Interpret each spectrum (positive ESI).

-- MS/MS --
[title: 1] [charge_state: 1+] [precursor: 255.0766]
	<peak mz="154.0646" i="13"/> C11H8N+
	<peak mz="181.0758" i="38"/> C12H9N2+ (loss of C2H2O3)
	<peak mz="182.0800" i="6"/>
	<peak mz="209.0721" i="32"/> C13H9N2O+ (loss of CH2O2)
	<peak mz="210.0746" i="7"/>
	<peak mz="227.0819" i="43"/> C13H11N2O2+ (loss of CO)
	<peak mz="228.0845" i="7"/>
	<peak mz="237.0662" i="45"/> C14H9N2O2+ (loss of H2O)
	<peak mz="238.0712" i="7"/>
	<peak mz="255.0770" i="100"/> C14H11N2O3+ precursor
Assignment: Ion C14H11N2O3+, likely [M+H]+ of C14H10N2O3; structure open. RT 3.3 min.
Structure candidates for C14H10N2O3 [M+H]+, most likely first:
- 9H-Pyrido(3,4-b)indole-3-carboxylic acid, 1-acetyl-, CC(=O)c1nc(C(=O)O)cc2c1[nH]c1ccccc12, p=0.15
- O=C(O)c1cc2c([nH]c3ccccc32)c(C=CO)n1 (in silico), p=0.10
- none of these, p=0.75

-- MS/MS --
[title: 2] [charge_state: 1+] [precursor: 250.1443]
	<peak mz="85.0645" i="17"/> C5H9O+
	<peak mz="118.0856" i="3"/>
	<peak mz="120.0808" i="76"/> C8H10N+
	<peak mz="121.0859" i="4"/>
	<peak mz="166.0864" i="100"/> C9H12NO2+ (loss of C5H8O)
	<peak mz="167.0876" i="11"/>
	<peak mz="204.1443" i="4"/>
	<peak mz="205.1362" i="3"/>
	<peak mz="250.1438" i="7"/> C14H20NO3+ precursor
Assignment: The ion is C14H20NO3+. Likely class: Carboxylic acids and derivatives. RT 3.1 min.

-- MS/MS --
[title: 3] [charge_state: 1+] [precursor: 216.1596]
	<peak mz="85.0644" i="17"/> C5H9O+
	<peak mz="86.0966" i="57"/> C5H12N+
	<peak mz="87.1013" i="4"/>
	<peak mz="123.0800" i="5"/> C8H11O+ (loss of C3H11NO2)
	<peak mz="132.1019" i="100"/> C6H14NO2+ (loss of C5H8O)
	<peak mz="133.1052" i="11"/>
	<peak mz="133.9257" i="4"/>
	<peak mz="170.1526" i="8"/>
	<peak mz="198.1500" i="4"/> C11H20NO2+ (loss of H2O)
	<peak mz="216.1601" i="8"/> C11H22NO3+ precursor
Assignment: Ion C11H22NO3+, likely [M+H]+ of C11H21NO3; structure open. Likely class: Carboxylic acids and derivatives. RT 3.1 min.
Structure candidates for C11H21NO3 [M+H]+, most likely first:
- 4-methyl-2-(3-methylbutanoylamino)pentanoic acid, CC(C)CC(=O)NC(CC(C)C)C(=O)O (in silico), p=0.05
- 4-methyl-2-(2-methylbutanoylamino)pentanoic acid, CCC(C)C(=O)NC(CC(C)C)C(=O)O, p=0.05
- none of these, p=0.90

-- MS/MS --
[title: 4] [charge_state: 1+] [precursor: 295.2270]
	<peak mz="85.0642" i="14"/> C5H9O+
	<peak mz="91.0541" i="28"/> C7H7+
	<peak mz="99.0817" i="15"/>
	<peak mz="119.0855" i="18"/> C9H11+
	<peak mz="135.0800" i="14"/> C9H11O+
	<peak mz="147.1168" i="13"/> C11H15+
	<peak mz="151.1135" i="20"/>
	<peak mz="179.1440" i="14"/> C12H19O+
	<peak mz="277.2160" i="100"/> C18H29O2+ (loss of H2O)
	<peak mz="295.2244" i="21"/> C18H31O3+ precursor
Assignment: The ion is C18H31O3+. RT 3.3 min.

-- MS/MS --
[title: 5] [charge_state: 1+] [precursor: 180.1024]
	<peak mz="79.0530" i="6"/>
	<peak mz="93.0573" i="13"/> C6H7N+•
	<peak mz="115.0107" i="6"/>
	<peak mz="120.0813" i="100"/> C8H10N+ (loss of C2H4O2)
	<peak mz="121.0830" i="12"/>
	<peak mz="123.0807" i="7"/> C8H11O+ (loss of C2H3NO)
	<peak mz="138.0559" i="5"/> C7H8NO2+ (loss of C3H6)
	<peak mz="138.9669" i="5"/>
	<peak mz="164.1061" i="4"/>
	<peak mz="180.1027" i="27"/> C10H14NO2+ precursor
Assignment: Ion C10H14NO2+, likely [M+H]+ of C10H13NO2; structure open. RT 3.3 min.
Structure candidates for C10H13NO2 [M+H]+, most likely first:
- Methyl l-phenylalaninate, COC(=O)C(N)Cc1ccccc1, p=0.22
- phenyl-alanine methyl ester, COC(=O)C(C)Nc1ccccc1, p=0.04
- none of these, p=0.74

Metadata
Organism: Eggerthella lenta
Instrument: maXis
Preparation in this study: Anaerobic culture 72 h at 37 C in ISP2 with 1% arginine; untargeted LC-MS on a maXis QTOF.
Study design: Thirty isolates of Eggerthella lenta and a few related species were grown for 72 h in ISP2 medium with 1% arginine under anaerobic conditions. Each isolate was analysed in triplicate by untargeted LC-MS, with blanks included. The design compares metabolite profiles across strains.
Strain: 1356FAA
Setting: anaerobic, 37 C
Medium: ISP2 with 1% arginine
Time: 72 h
Method: maXis
Data set: UCSF E lenta cultures of 30 isolates
